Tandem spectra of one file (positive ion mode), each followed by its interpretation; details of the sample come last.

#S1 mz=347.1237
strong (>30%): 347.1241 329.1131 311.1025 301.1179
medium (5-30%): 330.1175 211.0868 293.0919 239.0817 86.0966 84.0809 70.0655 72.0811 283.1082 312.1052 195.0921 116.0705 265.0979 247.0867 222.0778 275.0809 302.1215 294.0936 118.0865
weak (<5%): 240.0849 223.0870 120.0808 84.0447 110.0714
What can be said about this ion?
Tentative composition C17H19N2O6+. (p = 0.69). tR 108 s.
Peak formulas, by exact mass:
- 347.1241 = precursor
- 329.1131 = C17H17N2O5+ (H2O lost)
- 311.1025 = C17H15N2O4+ (2 H2O lost)
- 301.1179 = C16H17N2O4+ (CH2O2 lost)
- 293.0919 = C17H13N2O3+ (3 H2O lost)
- 283.1082 = C16H15N2O3+ (CH2O2 + H2O lost)
- 275.0809 = C17H11N2O2+ (H8O4 lost)
- 265.0979 = C16H13N2O2+ (CH6O4 lost)
- 247.0867 = C16H11N2O+
- 239.0817 = C14H11N2O2+
- 223.0870 = C14H11N2O+
- 211.0868 = C13H11N2O+
- 195.0921 = C13H11N2+
- 120.0808 = C8H10N+
- 118.0865 = C5H12NO2+
- 116.0705 = C5H10NO2+
- 86.0966 = C5H12N+
- 84.0809 = C5H10N+
- 84.0447 = C4H6NO+
- 72.0811 = C4H10N+
- 70.0655 = C4H8N+

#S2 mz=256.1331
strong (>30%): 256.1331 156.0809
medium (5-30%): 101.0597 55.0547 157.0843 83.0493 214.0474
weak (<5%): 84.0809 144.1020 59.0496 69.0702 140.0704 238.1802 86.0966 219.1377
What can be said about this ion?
Ion C16H18NO2+, likely [M]+ of C16H18NO2; structure open. Likely class: Pyridines and derivatives. (p = 0.92). tR 120 s.
Peak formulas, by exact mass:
- 256.1331 = precursor
- 156.0809 = C11H10N+
- 101.0597 = C5H9O2+
- 84.0809 = C5H10N+
- 83.0493 = C5H7O+
- 59.0496 = C3H7O+
- 55.0547 = C4H7+
Structure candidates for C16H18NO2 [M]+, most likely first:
- 20% O=C(O)CCCC[n+]1ccc(-c2ccccc2)cc1 (in silico)
- 80% not listed

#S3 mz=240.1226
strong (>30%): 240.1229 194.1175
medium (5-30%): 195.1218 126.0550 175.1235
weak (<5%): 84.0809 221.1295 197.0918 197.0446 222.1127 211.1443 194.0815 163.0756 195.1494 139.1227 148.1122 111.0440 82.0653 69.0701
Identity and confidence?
Ion C12H18NO4+, likely [M+H]+ of C12H17NO4; structure open. Likely class: Carboxylic acids and derivatives. (p = 0.97). tR 115 s.
Peak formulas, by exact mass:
- 240.1229 = precursor
- 222.1127 = C12H16NO3+ (H2O lost)
- 194.1175 = C11H16NO2+ (CH2O2 lost)
- 194.0815 = C10H12NO3+ (C2H6O lost)
- 163.0756 = C10H11O2+ (C2H7NO2 lost)
- 126.0550 = C6H8NO2+
- 84.0809 = C5H10N+

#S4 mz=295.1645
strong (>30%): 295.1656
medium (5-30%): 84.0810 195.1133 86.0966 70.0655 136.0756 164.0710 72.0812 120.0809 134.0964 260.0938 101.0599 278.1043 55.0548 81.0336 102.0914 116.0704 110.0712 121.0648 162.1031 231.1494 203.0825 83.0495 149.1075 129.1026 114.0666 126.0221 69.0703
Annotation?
Composition C15H23N2O4+; not identified further. (p = 0.99). tR 111 s.
Peak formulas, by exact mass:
- 295.1656 = precursor
- 231.1494 = C14H19N2O+ (CH2O2 + H2O lost)
- 195.1133 = C10H15N2O2+
- 164.0710 = C9H10NO2+
- 162.1031 = C11H14O+•
- 149.1075 = C9H13N2+
- 136.0756 = C8H10NO+
- 134.0964 = C9H12N+
- 129.1026 = C6H13N2O+
- 121.0648 = C8H9O+
- 120.0809 = C8H10N+
- 116.0704 = C5H10NO2+
- 102.0914 = C5H12NO+
- 101.0599 = C5H9O2+
- 86.0966 = C5H12N+
- 84.0810 = C5H10N+
- 83.0495 = C5H7O+
- 81.0336 = C5H5O+
- 72.0812 = C4H10N+
- 70.0655 = C4H8N+
- 69.0703 = C5H9+
- 55.0548 = C4H7+

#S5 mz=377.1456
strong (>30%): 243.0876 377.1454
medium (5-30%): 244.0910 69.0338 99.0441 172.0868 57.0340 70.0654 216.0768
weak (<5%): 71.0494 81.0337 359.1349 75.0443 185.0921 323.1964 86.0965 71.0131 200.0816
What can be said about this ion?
Riboflavin, C17H20N4O6, [M+H]+, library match (level 2). SMILES Cc1cc2nc3c(=O)[nH]c(=O)nc-3n(CC(O)C(O)C(O)CO)c2cc1C. (Pteridines and derivatives). tR 120 s.
Peak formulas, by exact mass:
- 377.1454 = precursor
- 359.1349 = C17H19N4O5+ (H2O lost)
- 216.0768 = C11H10N3O2+
- 200.0816 = C11H10N3O+
- 172.0868 = C10H10N3+
- 99.0441 = C5H7O2+
- 81.0337 = C5H5O+
- 75.0443 = C3H7O2+
- 71.0494 = C4H7O+
- 71.0131 = C3H3O2+
- 69.0338 = C4H5O+
- 57.0340 = C3H5O+

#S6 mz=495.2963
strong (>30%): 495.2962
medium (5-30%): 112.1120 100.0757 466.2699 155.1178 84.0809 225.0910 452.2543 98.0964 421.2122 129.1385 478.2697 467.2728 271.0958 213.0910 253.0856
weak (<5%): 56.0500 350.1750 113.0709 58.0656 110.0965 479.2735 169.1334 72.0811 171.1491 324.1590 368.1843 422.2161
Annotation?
Ion C28H39N4O4+, likely [M+H]+ of C28H38N4O4; structure open. Likely class: Macrolactams. (p = 0.98). tR 119 s.
Peak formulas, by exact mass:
- 495.2962 = precursor
- 478.2697 = C28H36N3O4+ (NH3 lost)
- 466.2699 = C27H36N3O4+ (CH3N lost)
- 452.2543 = C26H34N3O4+ (C2H5N lost)
- 421.2122 = C25H29N2O4+ (C3H10N2 lost)
- 350.1750 = C22H24NO3+
- 324.1590 = C20H22NO3+
- 271.0958 = C16H15O4+
- 253.0856 = C16H13O3+
- 225.0910 = C15H13O2+
- 213.0910 = C14H13O2+
- 171.1491 = C9H19N2O+
- 169.1334 = C9H17N2O+
- 155.1178 = C8H15N2O+
- 129.1385 = C7H17N2+
- 113.0709 = C5H9N2O+
- 112.1120 = C7H14N+
- 110.0965 = C7H12N+
- 100.0757 = C5H10NO+
- 98.0964 = C6H12N+
- 84.0809 = C5H10N+
- 72.0811 = C4H10N+
- 58.0656 = C3H8N+
- 56.0500 = C3H6N+
Structure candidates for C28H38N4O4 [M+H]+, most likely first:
- 18% O=C1CC2NCCCNCCCCN(CCCN1)C(=O)CCc1ccc(O)c(c1)Oc1ccc2cc1 (in silico)
- 82% not listed

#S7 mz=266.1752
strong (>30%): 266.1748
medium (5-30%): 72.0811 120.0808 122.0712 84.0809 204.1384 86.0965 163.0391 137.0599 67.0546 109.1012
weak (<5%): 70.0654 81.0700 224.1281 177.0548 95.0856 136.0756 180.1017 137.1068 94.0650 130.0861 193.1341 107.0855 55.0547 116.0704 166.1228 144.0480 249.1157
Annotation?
Composition C15H24NO3+; not identified further. (p = 0.99). tR 115 s.
Peak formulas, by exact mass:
- 266.1748 = precursor
- 224.1281 = C12H18NO3+ (C3H6 lost)
- 204.1384 = C13H18NO+ (C2H6O2 lost)
- 180.1017 = C10H14NO2+ (C5H10O lost)
- 166.1228 = C10H16NO+
- 137.0599 = C8H9O2+
- 136.0756 = C8H10NO+
- 130.0861 = C6H12NO2+
- 120.0808 = C8H10N+
- 116.0704 = C5H10NO2+
- 109.1012 = C8H13+
- 107.0855 = C8H11+
- 95.0856 = C7H11+
- 94.0650 = C6H8N+
- 86.0965 = C5H12N+
- 84.0809 = C5H10N+
- 81.0700 = C6H9+
- 72.0811 = C4H10N+
- 70.0654 = C4H8N+
- 67.0546 = C5H7+
- 55.0547 = C4H7+

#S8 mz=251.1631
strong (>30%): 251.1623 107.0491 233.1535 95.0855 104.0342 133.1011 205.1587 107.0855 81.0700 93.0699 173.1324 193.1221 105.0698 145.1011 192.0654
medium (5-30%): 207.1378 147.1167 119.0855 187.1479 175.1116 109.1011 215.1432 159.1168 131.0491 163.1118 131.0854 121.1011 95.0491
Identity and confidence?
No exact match. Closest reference: 5-hydroxyculmorin, CC1(C)C(O)CCC2(C)C3C(O)CC2(C)C(O)C31 ([M+H-H2O]+ 237.1849), shifted by +13.9793 (+O -H2). That gives C15H23O3+. The formula is firmer than the structure. tR 117 s.
Peak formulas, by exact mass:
- 251.1623 = precursor
- 233.1535 = C15H21O2+ (H2O lost)
- 215.1432 = C15H19O+ (2 H2O lost)
- 205.1587 = C14H21O+ (CH2O2 lost)
- 175.1116 = C12H15O+ (C3H8O2 lost)
- 173.1324 = C13H17+ (C2H6O3 lost)
- 163.1118 = C11H15O+ (C4H8O2 lost)
- 159.1168 = C12H15+ (C3H8O3 lost)
- 147.1167 = C11H15+
- 145.1011 = C11H13+
- 131.0854 = C10H11+
- 131.0491 = C9H7O+
- 119.0855 = C9H11+
- 109.1011 = C8H13+
- 107.0855 = C8H11+
- 107.0491 = C7H7O+
- 105.0698 = C8H9+
- 95.0855 = C7H11+
- 95.0491 = C6H7O+
- 93.0699 = C7H9+
- 81.0700 = C6H9+

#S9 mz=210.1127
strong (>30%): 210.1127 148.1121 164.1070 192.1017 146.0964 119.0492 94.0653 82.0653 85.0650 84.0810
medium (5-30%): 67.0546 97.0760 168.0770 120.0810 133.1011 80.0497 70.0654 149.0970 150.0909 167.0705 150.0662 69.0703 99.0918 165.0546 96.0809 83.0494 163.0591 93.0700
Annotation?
Composition C11H16NO3+; not identified further. (p = 0.99). tR 104 s.
Peak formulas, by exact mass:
- 210.1127 = precursor
- 192.1017 = C11H14NO2+ (H2O lost)
- 168.0770 = C9H12O3+•
- 167.0705 = C9H11O3+ (C2H5N lost)
- 165.0546 = C9H9O3+ (C2H7N lost)
- 164.1070 = C10H14NO+ (CH2O2 lost)
- 150.0909 = C9H12NO+ (C2H4O2 lost)
- 149.0970 = C10H13O+ (CH3NO2 lost)
- 148.1121 = C10H14N+ (CH2O3 lost)
- 146.0964 = C10H12N+ (CH2O2 + H2O lost)
- 120.0810 = C8H10N+ (C3H6O3 lost)
- 119.0492 = C8H7O+ (C3H9NO2 lost)
- 96.0809 = C6H10N+
- 94.0653 = C6H8N+
- 93.0700 = C7H9+
- 85.0650 = C5H9O+
- 84.0810 = C5H10N+
- 83.0494 = C5H7O+
- 82.0653 = C5H8N+
- 80.0497 = C5H6N+
- 70.0654 = C4H8N+
- 69.0703 = C5H9+
- 67.0546 = C5H7+

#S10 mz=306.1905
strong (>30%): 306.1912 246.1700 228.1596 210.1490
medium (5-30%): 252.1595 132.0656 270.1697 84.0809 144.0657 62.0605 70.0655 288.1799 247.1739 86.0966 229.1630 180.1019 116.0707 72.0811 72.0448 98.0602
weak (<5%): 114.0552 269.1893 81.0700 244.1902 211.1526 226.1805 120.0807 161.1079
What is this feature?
Ion C14H28NO6+, likely [M+H]+ of C14H27NO6; structure open. (p = 0.96). tR 110 s.
Peak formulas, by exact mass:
- 306.1912 = precursor
- 288.1799 = C14H26NO5+ (H2O lost)
- 270.1697 = C14H24NO4+ (2 H2O lost)
- 252.1595 = C14H22NO3+ (3 H2O lost)
- 246.1700 = C12H24NO4+ (C2H4O2 lost)
- 244.1902 = C13H26NO3+ (CH2O3 lost)
- 228.1596 = C12H22NO3+ (C2H6O3 lost)
- 226.1805 = C13H24NO2+ (CH4O4 lost)
- 210.1490 = C12H20NO2+ (C2H8O4 lost)
- 144.0657 = C6H10NO3+
- 132.0656 = C5H10NO3+
- 120.0807 = C8H10N+
- 116.0707 = C5H10NO2+
- 114.0552 = C5H8NO2+
- 98.0602 = C5H8NO+
- 86.0966 = C5H12N+
- 84.0809 = C5H10N+
- 81.0700 = C6H9+
- 72.0811 = C4H10N+
- 72.0448 = C3H6NO+
- 70.0655 = C4H8N+
- 62.0605 = C2H8NO+

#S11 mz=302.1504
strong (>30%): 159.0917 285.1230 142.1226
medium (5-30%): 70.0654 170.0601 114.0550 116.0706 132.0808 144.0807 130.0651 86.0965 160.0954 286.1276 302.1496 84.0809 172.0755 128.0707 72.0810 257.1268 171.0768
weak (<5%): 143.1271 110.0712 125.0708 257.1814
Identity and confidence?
trp-pro, NC(Cc1c[nH]c2ccccc12)C(=O)N1CCCC1C(=O)O or a close isomer (C16H19N3O3, [M+H]+). Likely class: Carboxylic acids and derivatives. (p = 0.90). tR 124 s.
Peak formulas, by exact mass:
- 302.1496 = precursor
- 285.1230 = C16H17N2O3+ (NH3 lost)
- 257.1268 = C15H17N2O2+ (CH3NO lost)
- 172.0755 = C11H10NO+
- 171.0768 = C7H11N2O3+
- 170.0601 = C11H8NO+
- 159.0917 = C10H11N2+
- 144.0807 = C10H10N+
- 142.1226 = C8H16NO+
- 132.0808 = C9H10N+
- 130.0651 = C9H8N+
- 128.0707 = C6H10NO2+
- 116.0706 = C5H10NO2+
- 114.0550 = C5H8NO2+
- 86.0965 = C5H12N+
- 84.0809 = C5H10N+
- 72.0810 = C4H10N+
- 70.0654 = C4H8N+
Structure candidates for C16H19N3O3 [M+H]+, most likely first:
- 90% trp-pro, NC(Cc1c[nH]c2ccccc12)C(=O)N1CCCC1C(=O)O
- 10% not listed

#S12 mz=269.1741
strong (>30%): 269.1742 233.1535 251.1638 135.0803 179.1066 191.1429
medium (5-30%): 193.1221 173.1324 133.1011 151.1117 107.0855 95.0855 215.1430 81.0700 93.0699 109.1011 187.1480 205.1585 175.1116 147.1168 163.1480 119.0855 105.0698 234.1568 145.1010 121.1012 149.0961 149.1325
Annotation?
Ion C15H25O4+, likely [M+H]+ of C15H24O4; structure open. (p = 0.89). tR 117 s.
Peak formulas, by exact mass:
- 269.1742 = precursor
- 251.1638 = C15H23O3+ (H2O lost)
- 233.1535 = C15H21O2+ (2 H2O lost)
- 215.1430 = C15H19O+ (3 H2O lost)
- 205.1585 = C14H21O+ (CH2O2 + H2O lost)
- 193.1221 = C12H17O2+ (C3H8O2 lost)
- 191.1429 = C13H19O+ (C2H6O3 lost)
- 187.1480 = C14H19+ (CH6O4 lost)
- 179.1066 = C11H15O2+ (C4H10O2 lost)
- 175.1116 = C12H15O+ (C3H10O3 lost)
- 173.1324 = C13H17+ (C2H8O4 lost)
- 163.1480 = C12H19+
- 151.1117 = C10H15O+
- 149.1325 = C11H17+
- 149.0961 = C10H13O+
- 147.1168 = C11H15+
- 145.1010 = C11H13+
- 135.0803 = C9H11O+
- 119.0855 = C9H11+
- 109.1011 = C8H13+
- 107.0855 = C8H11+
- 105.0698 = C8H9+
- 95.0855 = C7H11+
- 93.0699 = C7H9+
- 81.0700 = C6H9+
Structure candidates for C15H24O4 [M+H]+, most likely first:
- 10% Deoxydihydro-artemisinin, CC1CCC2C(C)C(O)OC3OC4(C)CCC1C32O4
- 3% CC1CCC2C(C)COC3OC4(C)CCC1C32OO4
- 87% not listed

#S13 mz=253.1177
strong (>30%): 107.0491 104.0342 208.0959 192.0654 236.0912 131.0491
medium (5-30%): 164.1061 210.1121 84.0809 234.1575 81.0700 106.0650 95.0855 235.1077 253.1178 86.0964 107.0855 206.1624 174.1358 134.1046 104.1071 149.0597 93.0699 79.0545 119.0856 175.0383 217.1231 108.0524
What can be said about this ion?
Composition C12H17N2O4+; not identified further. Likely class: Carboxylic acids and derivatives. (p = 0.99). tR 116 s.
Peak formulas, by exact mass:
- 253.1178 = precursor
- 236.0912 = C12H14NO4+ (NH3 lost)
- 235.1077 = C12H15N2O3+ (H2O lost)
- 210.1121 = C11H16NO3+ (HNCO lost)
- 208.0959 = C11H14NO3+ (CH3NO lost)
- 192.0654 = C10H10NO3+ (C2H7NO lost)
- 175.0383 = C10H7O3+ (C2H10N2O lost)
- 164.1061 = C10H14NO+ (C2H3NO3 lost)
- 149.0597 = C9H9O2+
- 131.0491 = C9H7O+
- 119.0856 = C9H11+
- 107.0855 = C8H11+
- 107.0491 = C7H7O+
- 106.0650 = C7H8N+
- 104.0342 = C3H6NO3+
- 95.0855 = C7H11+
- 93.0699 = C7H9+
- 86.0964 = C5H12N+
- 84.0809 = C5H10N+
- 81.0700 = C6H9+
- 79.0545 = C6H7+

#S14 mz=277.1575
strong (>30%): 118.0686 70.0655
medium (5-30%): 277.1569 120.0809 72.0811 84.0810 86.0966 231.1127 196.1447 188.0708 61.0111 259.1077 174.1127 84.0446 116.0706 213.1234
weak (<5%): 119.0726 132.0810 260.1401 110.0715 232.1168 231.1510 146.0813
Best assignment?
Ion C12H25N2O3S+, likely [M+H]+ of C12H24N2O3S; structure open. Likely class: Carboxylic acids and derivatives. (p = 0.94). tR 107 s.
Peak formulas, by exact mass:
- 277.1569 = precursor
- 213.1234 = C10H17N2O3+ (C2H8S lost)
- 174.1127 = C8H16NO3+
- 132.0810 = C9H10N+
- 120.0809 = C8H10N+
- 118.0686 = C5H12NS+
- 116.0706 = C5H10NO2+
- 86.0966 = C5H12N+
- 84.0810 = C5H10N+
- 84.0446 = C4H6NO+
- 72.0811 = C4H10N+
- 70.0655 = C4H8N+
- 61.0111 = C2H5S+

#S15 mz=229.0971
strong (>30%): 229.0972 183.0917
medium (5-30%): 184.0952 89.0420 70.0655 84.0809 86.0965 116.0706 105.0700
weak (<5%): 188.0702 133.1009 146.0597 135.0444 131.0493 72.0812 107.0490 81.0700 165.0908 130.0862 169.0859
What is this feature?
Ion C13H13N2O2+, likely [M+H]+ of C13H12N2O2; structure open. (p = 0.77). tR 114 s.
Peak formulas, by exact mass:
- 229.0972 = precursor
- 188.0702 = C11H10NO2+ (C2H3N lost)
- 183.0917 = C12H11N2+ (CH2O2 lost)
- 146.0597 = C9H8NO+ (C4H5NO lost)
- 135.0444 = C8H7O2+ (C5H6N2 lost)
- 105.0700 = C8H9+
- 70.0655 = C4H8N+

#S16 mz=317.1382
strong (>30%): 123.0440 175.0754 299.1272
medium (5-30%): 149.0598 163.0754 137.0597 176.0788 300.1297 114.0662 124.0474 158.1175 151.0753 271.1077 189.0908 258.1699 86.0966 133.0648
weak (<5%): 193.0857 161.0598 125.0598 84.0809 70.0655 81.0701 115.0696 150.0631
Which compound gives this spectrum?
Composition C18H21O5+; not identified further. (p = 1.00). tR 122 s.
Peak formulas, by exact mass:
- 299.1272 = C18H19O4+ (H2O lost)
- 193.0857 = C11H13O3+
- 189.0908 = C12H13O2+
- 175.0754 = C11H11O2+
- 163.0754 = C10H11O2+
- 161.0598 = C10H9O2+
- 151.0753 = C9H11O2+
- 149.0598 = C9H9O2+
- 137.0597 = C8H9O2+
- 133.0648 = C9H9O+
- 125.0598 = C7H9O2+
- 123.0440 = C7H7O2+

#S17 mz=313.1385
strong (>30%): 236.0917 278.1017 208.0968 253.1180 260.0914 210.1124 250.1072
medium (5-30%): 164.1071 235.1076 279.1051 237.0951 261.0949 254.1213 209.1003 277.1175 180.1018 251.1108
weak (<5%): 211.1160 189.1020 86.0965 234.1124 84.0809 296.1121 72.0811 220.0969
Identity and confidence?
Composition C14H21N2O6+; not identified further. Likely class: Carboxylic acids and derivatives. (p = 0.99). tR 115 s.
Peak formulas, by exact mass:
- 278.1017 = C14H16NO5+ (H2O + NH3 lost)
- 277.1175 = C14H17N2O4+ (2 H2O lost)
- 260.0914 = C14H14NO4+ (2 H2O + NH3 lost)
- 253.1180 = C12H17N2O4+ (C2H4O2 lost)
- 250.1072 = C13H16NO4+ (CH5NO2 lost)
- 236.0917 = C12H14NO4+ (C2H7NO2 lost)
- 235.1076 = C12H15N2O3+ (C2H6O3 lost)
- 210.1124 = C11H16NO3+
- 208.0968 = C11H14NO3+
- 189.1020 = C11H13N2O+
- 180.1018 = C10H14NO2+
- 164.1071 = C10H14NO+

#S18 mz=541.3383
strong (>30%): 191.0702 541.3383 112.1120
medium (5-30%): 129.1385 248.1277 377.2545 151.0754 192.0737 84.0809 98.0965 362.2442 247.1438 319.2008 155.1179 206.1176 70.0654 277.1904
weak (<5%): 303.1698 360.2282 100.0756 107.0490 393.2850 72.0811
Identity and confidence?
Ion C30H45N4O5+, likely [M+H]+ of C30H44N4O5; structure open. (p = 0.90). tR 122 s.
Peak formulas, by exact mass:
- 541.3383 = precursor
- 377.2545 = C20H33N4O3+
- 362.2442 = C20H32N3O3+
- 319.2008 = C18H27N2O3+
- 303.1698 = C17H23N2O3+
- 277.1904 = C16H25N2O2+
- 248.1277 = C14H18NO3+
- 247.1438 = C14H19N2O2+
- 206.1176 = C12H16NO2+
- 191.0702 = C11H11O3+
- 155.1179 = C8H15N2O+
- 151.0754 = C9H11O2+
- 129.1385 = C7H17N2+
- 112.1120 = C7H14N+
- 98.0965 = C6H12N+
- 84.0809 = C5H10N+
- 70.0654 = C4H8N+

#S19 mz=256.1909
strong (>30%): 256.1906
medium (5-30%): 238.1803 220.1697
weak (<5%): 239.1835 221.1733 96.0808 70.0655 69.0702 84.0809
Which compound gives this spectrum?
Ion C14H26NO3+, likely [M+H]+ of C14H25NO3; structure open. (p = 0.89). tR 106 s.
Peak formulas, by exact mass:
- 256.1906 = precursor
- 238.1803 = C14H24NO2+ (H2O lost)
- 220.1697 = C14H22NO+ (2 H2O lost)
- 96.0808 = C6H10N+
- 70.0655 = C4H8N+

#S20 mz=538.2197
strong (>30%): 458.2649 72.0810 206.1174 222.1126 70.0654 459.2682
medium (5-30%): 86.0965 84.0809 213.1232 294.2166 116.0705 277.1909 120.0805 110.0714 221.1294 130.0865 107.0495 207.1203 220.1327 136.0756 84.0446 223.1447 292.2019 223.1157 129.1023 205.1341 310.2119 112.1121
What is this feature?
Ion C25H36N3O8S+, likely [M+H]+ of C25H35N3O8S; structure open. (p = 0.91). tR 126 s.
Peak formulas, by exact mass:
- 458.2649 = C25H36N3O5+ (SO3 lost)
- 310.2119 = C16H28N3O3+
- 294.2166 = C16H28N3O2+
- 292.2019 = C16H26N3O2+
- 277.1909 = C16H25N2O2+
- 223.1447 = C12H19N2O2+
- 222.1126 = C12H16NO3+
- 221.1294 = C12H17N2O2+
- 220.1327 = C13H18NO2+
- 213.1232 = C10H17N2O3+
- 206.1174 = C12H16NO2+
- 205.1341 = C12H17N2O+
- 136.0756 = C8H10NO+
- 130.0865 = C6H12NO2+
- 129.1023 = C6H13N2O+
- 120.0805 = C8H10N+
- 116.0705 = C5H10NO2+
- 112.1121 = C7H14N+
- 110.0714 = C5H8N3+
- 107.0495 = C7H7O+
- 86.0965 = C5H12N+
- 84.0809 = C5H10N+
- 84.0446 = C4H6NO+
- 72.0810 = C4H10N+
- 70.0654 = C4H8N+

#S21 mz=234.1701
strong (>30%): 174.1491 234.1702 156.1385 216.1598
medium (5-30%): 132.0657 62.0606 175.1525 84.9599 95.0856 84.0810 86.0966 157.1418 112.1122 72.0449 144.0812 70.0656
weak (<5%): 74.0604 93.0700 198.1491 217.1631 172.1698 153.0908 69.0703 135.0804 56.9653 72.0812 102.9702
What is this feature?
Ion C11H24NO4+, likely [M+H]+ of C11H23NO4; structure open. (p = 0.98). tR 102 s.
Peak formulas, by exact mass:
- 234.1702 = precursor
- 216.1598 = C11H22NO3+ (H2O lost)
- 198.1491 = C11H20NO2+ (2 H2O lost)
- 174.1491 = C9H20NO2+ (C2H4O2 lost)
- 172.1698 = C10H22NO+ (CH2O3 lost)
- 156.1385 = C9H18NO+ (C2H6O3 lost)
- 153.0908 = C9H13O2+ (C2H11NO2 lost)
- 132.0657 = C5H10NO3+
- 112.1122 = C7H14N+
- 95.0856 = C7H11+
- 93.0700 = C7H9+
- 86.0966 = C5H12N+
- 84.0810 = C5H10N+
- 74.0604 = C3H8NO+
- 72.0449 = C3H6NO+
- 70.0656 = C4H8N+
- 62.0606 = C2H8NO+
Structure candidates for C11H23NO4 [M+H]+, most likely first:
- 11% CCCCCC(O)C(CC(=O)O)NCCO (in silico)
- 89% not listed

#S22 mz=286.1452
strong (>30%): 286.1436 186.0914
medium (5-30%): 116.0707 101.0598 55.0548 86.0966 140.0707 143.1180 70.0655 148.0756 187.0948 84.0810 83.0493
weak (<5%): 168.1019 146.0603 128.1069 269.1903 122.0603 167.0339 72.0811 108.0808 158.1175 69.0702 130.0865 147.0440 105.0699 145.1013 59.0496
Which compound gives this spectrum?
Composition C17H20NO3+; not identified further. (p = 0.99). tR 110 s.
Peak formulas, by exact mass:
- 286.1436 = precursor
- 186.0914 = C12H12NO+
- 168.1019 = C9H14NO2+
- 148.0756 = C9H10NO+
- 146.0603 = C9H8NO+
- 140.0707 = C7H10NO2+
- 130.0865 = C6H12NO2+
- 128.1069 = C7H14NO+
- 122.0603 = C7H8NO+
- 116.0707 = C5H10NO2+
- 108.0808 = C7H10N+
- 101.0598 = C5H9O2+
- 86.0966 = C5H12N+
- 84.0810 = C5H10N+
- 83.0493 = C5H7O+
- 72.0811 = C4H10N+
- 70.0655 = C4H8N+
- 69.0702 = C5H9+
- 55.0548 = C4H7+

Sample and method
Species: Mus musculus
Acquired on: Q Exactive
Study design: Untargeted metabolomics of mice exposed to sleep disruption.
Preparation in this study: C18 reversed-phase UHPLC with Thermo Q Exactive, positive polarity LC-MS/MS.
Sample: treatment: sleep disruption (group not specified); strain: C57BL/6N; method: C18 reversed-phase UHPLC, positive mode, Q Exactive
Project: ONR MouseStudy
